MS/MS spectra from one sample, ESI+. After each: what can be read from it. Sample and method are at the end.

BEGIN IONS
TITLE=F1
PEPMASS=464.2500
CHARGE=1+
67.055 12 C5H7+
69.070 18 C5H9+
81.070 24 C6H9+
83.086 14 C6H11+
95.086 23 C7H11+
97.101 23 C7H13+
107.086 13 C8H11+
109.101 26 C8H13+
111.117 13 C8H15+
119.086 23 C9H11+
121.101 13 C9H13+
123.117 22 C9H15+
133.102 28 C10H13+
135.117 11 C10H15+
147.117 19 C11H15+
161.133 10 C12H17+
189.164 83 C14H21+
207.175 88 C14H23O+
225.185 19 C14H25O2+
235.170 68 C15H23O2+
253.180 100 C15H25O3+
271.191 65 C15H27O4+
END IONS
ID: Likely formula C21H34O10 ([M+NH4]+, ion C21H38NO10+). Eluted at 247 s.

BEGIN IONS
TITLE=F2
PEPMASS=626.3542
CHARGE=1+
76.040 29 C2H6NO2+
81.070 4 C6H9+
107.086 5 C8H11+
121.101 4 C9H13+
135.117 8 C10H15+
141.018 4 C6H5O4+
147.117 5 C11H15+
149.133 5 C11H17+
158.082 8 C7H12NO3+
159.117 4
161.133 7 C12H17+
175.148 5 C13H19+
201.164 5 C15H21+
211.149 6 C16H19+
215.180 12 C16H23+
229.160 6 C16H21O+
229.195 4
321.258 15 C24H33+
339.269 26 C24H35O+
414.301 100 C26H40NO3+
415.304 9
432.312 22 C26H42NO4+
END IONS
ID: Likely formula C32H51NO11 ([M+H]+, ion C32H52NO11+). Class: Steroids and steroid derivatives. Eluted at 234 s.
Chance of each structure for C32H51NO11 [M+H]+: 0.17 Glycochenodeoxycholic acid 3-glucuronide, CC(CCC(=O)NCC(=O)O)C1CCC2C3C(O)CC4CC(OC5OC(C(=O)O)C(O)C(O)C5O)CCC4(C)C3CCC12C; 0.12 CC(CCC(=O)NCC(=O)O)C1CCC2C3CCC4CC(OC5OC(C(=O)O)C(O)C(O)C5O)CCC4(C)C3CC(O)C12C (in silico); 0.71 something else

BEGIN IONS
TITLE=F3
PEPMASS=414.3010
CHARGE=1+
76.040 52 C2H6NO2+
81.070 13 C6H9+
95.086 13 C7H11+
107.086 16 C8H11+
109.101 15 C8H13+
119.086 11 C9H11+
121.101 16 C9H13+
133.101 12 C10H13+
135.117 16 C10H15+
147.117 17 C11H15+
149.133 14 C11H17+
158.082 25 C7H12NO3+
159.117 14 C12H15+
161.133 14 C12H17+
173.133 9 C13H17+
201.164 28 C15H21+
215.180 26 C16H23+
229.195 11 C17H25+
243.211 10 C18H27+
321.258 39 C24H33+
339.269 48 C24H35O+
414.301 100 C26H40NO3+ (precursor)
END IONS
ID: Ion formula C26H40NO3+; adduct and structure open. Class: Steroids and steroid derivatives. Eluted at 246 s.

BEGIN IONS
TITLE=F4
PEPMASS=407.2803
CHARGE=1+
81.070 7 C6H9+
95.085 6 C7H11+
109.101 7 C8H13+
145.101 11 C11H13+
147.117 11 C11H15+
159.117 7 C12H15+
161.133 8 C12H17+
197.133 10 C15H17+
199.148 9 C15H19+
213.164 16 C16H21+
225.162 6
231.175 9 C16H23O+
243.138 44
245.154 6 C16H21O2+
271.170 10
307.242 46 C23H31+
325.252 6 C23H33O+
335.237 28 C24H31O+
353.248 100 C24H33O2+
354.252 12
371.259 26 C24H35O3+
389.270 15 C24H37O4+
END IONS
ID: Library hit: 3-alpha-7-beta-12-keto; C24H38O5; [M+H]+; CC(CCC(=O)O)C1CCC2C3C(O)CC4CC(O)CCC4(C)C3CC(=O)C12C. Eluted at 240 s.

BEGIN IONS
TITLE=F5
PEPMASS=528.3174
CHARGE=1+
81.070 3
95.086 3
99.081 3
109.101 3
111.081 8 C7H11O+
121.101 4
135.117 4
141.018 9 C6H5O4+
147.117 4 C11H15+
149.133 3
161.133 5 C12H17+
189.128 3
203.144 3
217.159 3
255.211 5 C19H27+
257.226 7 C19H29+
271.242 8 C20H31+
281.226 30 C21H29+
299.237 100 C21H31O+
300.240 8
317.248 29 C21H33O2+
335.258 7 C21H35O3+
END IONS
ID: Likely formula C27H42O9 ([M+NH4]+, ion C27H46NO9+). Class: Steroids and steroid derivatives. Eluted at 243 s.

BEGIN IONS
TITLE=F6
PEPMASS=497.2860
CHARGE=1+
70.029 7 C3H4NO+
73.029 10 C3H5O2+
96.045 6 C5H6NO+
123.055 32 C6H7N2O+
124.039 14 C6H6NO2+
134.060 10 C8H8NO+
141.066 100 C6H9N2O2+
148.076 11 C9H10NO+
260.201 30 C17H26NO+
273.108 14 C11H17N2O6+
286.216 13 C19H28NO+
302.212 10 C19H28NO2+
304.227 40 C19H30NO2+
312.196 6
330.206 50 C20H28NO3+
347.233 44 C20H31N2O3+
348.216 22 C20H30NO4+
392.244 11 C22H34NO5+
436.270 21 C24H38NO6+
462.247 6 C25H36NO7+
479.275 20 C25H39N2O7+
497.285 15 C25H41N2O8+ (precursor)
END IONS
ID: Ion formula C25H41N2O8+; adduct and structure open. Eluted at 236 s.

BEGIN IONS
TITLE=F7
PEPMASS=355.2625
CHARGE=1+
81.070 13 C6H9+
93.070 7 C7H9+
95.086 12 C7H11+
107.086 9 C8H11+
109.101 9 C8H13+
119.086 7 C9H11+
121.101 10 C9H13+
133.101 8 C10H13+
145.101 57 C11H13+
147.117 11 C11H15+
149.133 24 C11H17+
159.117 12 C12H15+
199.148 13 C15H19+
201.164 8 C15H21+
213.164 9 C16H21+
215.180 9 C16H23+
227.180 8 C17H23+
245.154 8 C16H21O2+
309.258 100 C23H33+
310.261 9
337.253 12 C24H33O+
355.264 93 C24H35O2+ (precursor)
END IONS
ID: Ion formula C24H35O2+; adduct and structure open. Class: Steroids and steroid derivatives. Eluted at 248 s.

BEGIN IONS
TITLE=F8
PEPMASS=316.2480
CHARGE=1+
60.081 11 C3H10N+
85.029 100 C4H5O2+
95.086 2 C7H11+
144.102 3 C7H14NO2+
155.143 4 C10H19O+
257.175 9 C14H25O4+
316.249 41 C17H34NO4+ (precursor)
END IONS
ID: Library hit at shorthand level: CAR 10:0 | C17H33NO4 | [M+H]+. Eluted at 245 s.

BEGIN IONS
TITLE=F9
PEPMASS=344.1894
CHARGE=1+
67.055 25 C5H7+
69.070 9 C5H9+
76.022 16 C2H6NS+
79.055 15 C6H7+
81.070 25 C6H9+
83.049 10 C5H7O+
93.070 21 C7H9+
95.086 23 C7H11+
105.001 12 C3H5O2S+
107.086 14 C8H11+
109.101 11 C8H13+
121.101 29 C9H13+
122.027 77 C3H8NO2S+
135.117 15 C10H15+
177.164 30 C13H21+
194.191 13 C13H24N+
205.159 22 C14H21O+
222.186 12 C14H24NO+
240.196 26 C14H26NO2+
244.137 17 C12H22NO2S+
298.183 10 C16H28NO2S+
344.190 100 C17H30NO4S+ (precursor)
END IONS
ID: Ion formula C17H30NO4S+; adduct and structure open. Class: Carboxylic acids and derivatives. Eluted at 237 s.

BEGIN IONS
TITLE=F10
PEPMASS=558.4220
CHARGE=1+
57.034 6 C3H5O+
59.050 100 C3H7O+
115.076 3
117.091 37 C6H13O2+
175.133 13 C9H19O3+
233.175 4 C12H25O4+
447.349 3
END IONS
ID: PPG (9), CC(O)COC(C)COC(C)COC(C)COC(C)COC(C)COC(C)COC(C)COC(C)CO; C27H56O10, [M+NH4]+. No standard was run. Class: Organooxygen compounds. Eluted at 249 s.
Chance of each structure for C27H56O10 [M+NH4]+: 0.97 PPG (9), CC(O)COC(C)COC(C)COC(C)COC(C)COC(C)COC(C)COC(C)COC(C)CO; 0.03 something else

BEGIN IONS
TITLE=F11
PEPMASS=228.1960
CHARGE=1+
55.055 25 C4H7+
57.071 13 C4H9+
67.055 27 C5H7+
69.070 36 C5H9+
81.070 53 C6H9+
83.086 55 C6H11+
93.070 18 C7H9+
95.086 100 C7H11+
97.065 17 C6H9O+
97.101 34 C7H13+
105.070 12 C8H9+
107.086 19 C8H11+
109.101 63 C8H13+
111.080 16 C7H11O+
119.086 19 C9H11+
121.101 18 C9H13+
123.117 19 C9H15+
133.102 25 C10H13+
135.117 15 C10H15+
147.117 32 C11H15+
175.148 62 C13H19+
193.159 20 C13H21O+
END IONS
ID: Ion formula C13H26NO2+; adduct and structure open. Class: Fatty Acyls. Eluted at 246 s.

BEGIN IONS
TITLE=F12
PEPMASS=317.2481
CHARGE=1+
77.006 67
81.070 32 C6H9+
83.086 18 C6H11+
85.029 46 C4H5O2+
93.070 22 C7H9+
94.032 59
95.086 42 C7H11+
107.086 21 C8H11+
109.101 31 C8H13+
119.086 18 C9H11+
121.101 25 C9H13+
135.117 28 C10H15+
145.101 19 C11H13+
147.117 29 C11H15+
149.133 30 C11H17+
159.117 20 C12H15+
161.133 31 C12H17+
171.117 16 C13H15+
271.243 16 C20H31+
281.227 52 C21H29+
299.237 87 C21H31O+
317.248 100 C21H33O2+ (precursor)
END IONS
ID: Ion formula C21H33O2+; adduct and structure open. Eluted at 241 s.

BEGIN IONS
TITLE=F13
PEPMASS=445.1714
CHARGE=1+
209.118 100 C12H17O3+
210.120 5
251.128 39 C14H19O4+
252.131 3
269.138 12 C14H21O5+
END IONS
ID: Likely formula C20H28O11 ([M+H]+, ion C20H29O11+). Eluted at 234 s.
Chance of each structure for C20H28O11 [M+H]+: 0.11 CCCCCc1oc(CCC(=O)OC2OC(C(=O)O)C(O)C(O)C2O)c(C(=O)O)c1C (in silico); 0.89 something else

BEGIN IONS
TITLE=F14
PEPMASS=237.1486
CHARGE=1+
67.055 11 C5H7+
81.070 17 C6H9+
91.054 14 C7H7+
93.070 13 C7H9+
95.086 18 C7H11+
107.086 11 C8H11+
109.101 13 C8H13+
121.065 15 C8H9O+
121.101 11 C9H13+
131.086 13 C10H11+
135.081 26 C9H11O+
150.008 87
159.117 12 C12H15+
168.018 29
173.024 28
173.133 10 C13H17+
177.128 100 C12H17O+
181.086 25 C10H13O3+
191.144 15 C13H19O+
195.138 12 C12H19O2+
219.139 21 C14H19O2+
237.148 77 C14H21O3+ (precursor)
END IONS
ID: Ion formula C14H21O3+; adduct and structure open. Eluted at 243 s.

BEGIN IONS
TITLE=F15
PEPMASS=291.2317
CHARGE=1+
81.070 15 C6H9+
93.070 6 C7H9+
95.086 5 C7H11+
107.086 11 C8H11+
119.086 7 C9H11+
121.101 7 C9H13+
131.086 6 C10H11+
133.101 12 C10H13+
135.117 14 C10H15+
145.102 10 C11H13+
147.117 11 C11H15+
159.117 13 C12H15+
161.133 8 C12H17+
173.133 12 C13H17+
185.133 6
199.148 23
201.164 5 C15H21+
213.164 6 C16H21+
215.180 39 C16H23+
255.211 100 C19H27+
256.214 10
273.221 18 C19H29O+
END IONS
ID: Ion formula C19H31O2+; adduct and structure open. Class: Steroids and steroid derivatives. Eluted at 235 s.

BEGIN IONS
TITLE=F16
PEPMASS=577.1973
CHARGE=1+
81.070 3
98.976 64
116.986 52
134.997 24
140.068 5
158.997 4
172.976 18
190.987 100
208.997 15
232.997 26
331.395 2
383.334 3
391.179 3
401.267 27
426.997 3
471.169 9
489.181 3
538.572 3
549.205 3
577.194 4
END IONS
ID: No confident match or formula. Eluted at 245 s.

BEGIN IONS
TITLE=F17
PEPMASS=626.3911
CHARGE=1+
81.070 12 C6H9+
95.086 12 C7H11+
97.065 29 C6H9O+
107.085 6 C8H11+
109.102 13 C8H13+
141.018 35 C6H5O4+
145.101 4
159.117 8 C12H15+
177.128 21 C12H17O+
211.148 4
269.190 8 C19H25O+
321.259 7 C24H33+
339.268 10 C24H35O+
379.299 20
397.311 68 C27H41O2+
398.313 8
414.303 16 C26H40NO3+
415.322 100 C27H43O3+
416.325 13
433.332 57 C27H45O4+
434.334 8
572.323 8
END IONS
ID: Likely formula C33H52O10 ([M+NH4]+, ion C33H56NO10+). Class: Steroids and steroid derivatives. Eluted at 246 s.

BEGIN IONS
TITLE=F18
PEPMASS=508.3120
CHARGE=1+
67.055 17 C5H7+
69.070 8 C5H9+
81.070 30 C6H9+
93.070 7 C7H9+
95.086 28 C7H11+
97.101 10 C7H13+
107.086 8 C8H11+
109.101 20 C8H13+
121.101 12 C9H13+
123.117 13 C9H15+
125.096 10 C8H13O+
135.117 11 C10H15+
137.133 10 C10H17+
139.112 9 C9H15O+
141.018 10 C6H5O4+
147.117 7 C11H15+
189.112 13 C9H17O4+
243.211 8 C18H27+
261.221 14 C18H29O+
279.232 100 C18H31O2+
280.235 8
297.242 26 C18H33O3+
END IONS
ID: Likely formula C24H42O10 ([M+NH4]+, ion C24H46NO10+). Class: Fatty Acyls. Eluted at 249 s.
Chance of each structure for C24H42O10 [M+NH4]+: 0.11 12-Hydroxy-13-O-glucuronoside-octadec-9Z-enoate, CCCCCC(O)C(CC=CCCCCCCCC(=O)O)OC1OC(C(=O)O)C(O)C(O)C1O; 0.11 12-O-Glucuronoside-13-hydroxyoctadec-9Z-enoate, CCCCCC(OC1OC(C(=O)O)C(O)C(O)C1O)C(O)CC=CCCCCCCCC(=O)O; 0.06 9-Hydroxy-10-O-glucuronoside-12Z-octadecenoate, CCCCCC=CCC(OC1OC(C(=O)O)C(O)C(O)C1O)C(O)CCCCCCCC(=O)O; 0.04 10-Hydroxy-octadec-12Z-enoate-9-glucuronide, CCCCCC=CCC(O)C(CCCCCCCC(=O)O)OC1OC(C(=O)O)C(O)C(O)C1O; 0.68 something else

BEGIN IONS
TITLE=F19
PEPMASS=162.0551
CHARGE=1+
84.960 5
91.054 3
105.034 100 C7H5O+
105.070 2
106.037 4
116.967 4
118.065 12 C8H8N+
119.086 2
122.060 3
134.060 6 C8H8NO+
139.982 8
140.030 4
144.045 4
162.055 25 C9H8NO2+ (precursor)
END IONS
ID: Ion formula C9H8NO2+; adduct and structure open. Eluted at 244 s.
Chance of each structure: 0.14 2-phenyloxazol-5(4H)-one, O=C1CN=C(c2ccccc2)O1 as [M+H]+; 0.05 Hippuric acid, O=C(O)CNC(=O)c1ccccc1 as [M+H-H2O]+; 0.81 something else

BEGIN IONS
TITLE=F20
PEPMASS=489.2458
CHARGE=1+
81.070 6 C6H9+
93.070 5 C7H9+
95.086 7 C7H11+
107.086 4
109.101 4 C8H13+
121.101 5 C9H13+
123.117 3
133.101 3
135.117 5 C10H15+
157.011 4
163.000 17 C6H4NaO4+
181.011 7 C6H6NaO5+
199.022 100 C6H8NaO6+
200.025 3
209.118 4
217.032 8 C6H10NaO7+
277.216 8 C18H29O2+
313.101 3
313.213 46 C19H30NaO2+
314.217 4
331.225 7 C19H32NaO3+
489.245 38 C25H38NaO8+ (precursor)
END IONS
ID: Androsterone glucuronide, CC12CCC3C(CCC4CC(OC5OC(C(=O)O)C(O)C(O)C5O)CCC43C)C1CCC2=O or a close isomer (C25H38O8, [M+Na]+). Class: Steroids and steroid derivatives. Eluted at 235 s.
Chance of each structure for C25H38O8 [M+Na]+: 0.49 Androsterone glucuronide, CC12CCC3C(CCC4CC(OC5OC(C(=O)O)C(O)C(O)C5O)CCC43C)C1CCC2=O; 0.05 5alpha-dihydrotestosterone 17-O-(beta-glucuronate), CC12CCC(=O)CC1CCC1C2CCC2(C)C(OC3OC(C(=O)O)C(O)C(O)C3O)CCC12; 0.46 something else

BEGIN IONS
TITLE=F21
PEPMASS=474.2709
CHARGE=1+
81.070 67 C6H9+
93.070 41 C7H9+
95.086 46 C7H11+
99.044 15 C5H7O2+
101.060 21 C5H9O2+
107.086 58 C8H11+
109.101 38 C8H13+
121.101 71 C9H13+
123.117 28 C9H15+
127.076 25 C7H11O2+
133.101 22 C10H13+
135.117 46 C10H15+
137.132 15 C10H17+
147.117 21 C11H15+
149.133 100 C11H17+
163.148 23 C12H19+
175.112 19 C12H15O+
181.122 15 C11H17O2+
193.123 17 C12H17O2+
203.180 22 C15H23+
245.190 15 C17H25O+
263.201 52 C17H27O2+
END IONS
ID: Likely formula C23H36O9 ([M+NH4]+, ion C23H40NO9+). Eluted at 240 s.

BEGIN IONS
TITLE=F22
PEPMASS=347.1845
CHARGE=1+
67.055 19 C5H7+
81.070 34 C6H9+
93.070 31 C7H9+
95.086 34 C7H11+
105.070 20 C8H9+
107.086 30 C8H11+
109.101 20 C8H13+
119.086 36 C9H11+
121.101 28 C9H13+
123.081 31 C8H11O+
133.101 30 C10H13+
135.081 30 C9H11O+
145.101 21 C11H13+
159.117 34 C12H15+
171.117 31 C13H15+
255.175 35 C18H23O+
265.159 30 C19H21O+
283.169 84 C19H23O2+
301.181 41 C19H25O3+
311.163 45 C20H23O3+
329.175 49 C20H25O4+
347.184 100 C20H27O5+ (precursor)
END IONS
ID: Ion formula C20H27O5+; adduct and structure open. Eluted at 242 s.

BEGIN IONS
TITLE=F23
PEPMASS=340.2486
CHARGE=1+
58.066 63 C3H8N+
59.074 92
60.081 10 C3H10N+
81.070 9 C6H9+
85.029 100 C4H5O2+
95.086 14 C7H11+
109.101 4 C8H13+
137.133 4
144.102 6 C7H14NO2+
151.148 5 C11H19+
169.050 2
179.143 7 C12H19O+
197.081 3
197.154 4 C12H21O2+
281.175 10 C16H25O4+
340.249 63 C19H34NO4+ (precursor)
END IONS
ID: Fragments are those of a acylcarnitine. Mass fits CAR 12:2, C19H33NO4, as [M+H]+. Double-bond position and branching are not determined. Eluted at 248 s.

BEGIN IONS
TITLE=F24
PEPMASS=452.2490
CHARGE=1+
81.070 5 C6H9+
85.029 3
93.070 5 C7H9+
95.086 7 C7H11+
107.086 5 C8H11+
109.101 7 C8H13+
121.102 6 C9H13+
135.081 6 C9H11O+
145.101 3
149.096 6 C10H13O+
153.091 9 C9H13O2+
161.133 3
163.148 15 C12H19+
167.107 6 C10H15O2+
177.164 9 C13H21+
187.149 23 C14H19+
205.159 31 C14H21O+
223.170 100 C14H23O2+
224.173 6
241.180 4 C14H25O3+
259.191 46 C14H27O4+
447.349 4
END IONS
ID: Likely formula C20H34O10 ([M+NH4]+, ion C20H38NO10+). Class: Fatty Acyls. Eluted at 236 s.

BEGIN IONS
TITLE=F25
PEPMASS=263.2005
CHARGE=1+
55.055 21 C4H7+
69.070 14 C5H9+
81.070 74 C6H9+
85.065 37 C5H9O+
93.070 40 C7H9+
95.086 37 C7H11+
101.060 19 C5H9O2+
107.086 54 C8H11+
109.065 20 C7H9O+
109.101 29 C8H13+
121.101 71 C9H13+
123.117 19 C9H15+
127.076 30 C7H11O2+
133.101 22 C10H13+
135.117 39 C10H15+
147.117 17 C11H15+
149.133 100 C11H17+
163.148 15 C12H19+
203.180 19 C15H23+
207.138 14 C13H19O2+
245.190 14 C17H25O+
263.201 69 C17H27O2+ (precursor)
END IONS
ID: Ion formula C17H27O2+; adduct and structure open. Eluted at 239 s.

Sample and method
Organism: Homo sapiens
MS platform: Q Exactive
Run details: method: C18 positive ESI, Q Exactive; extract: methanol; material: urine; clinical group: healthy
Dataset: Amerindians UrbanizationGradient
Keywords: feces, urine, skin, urban
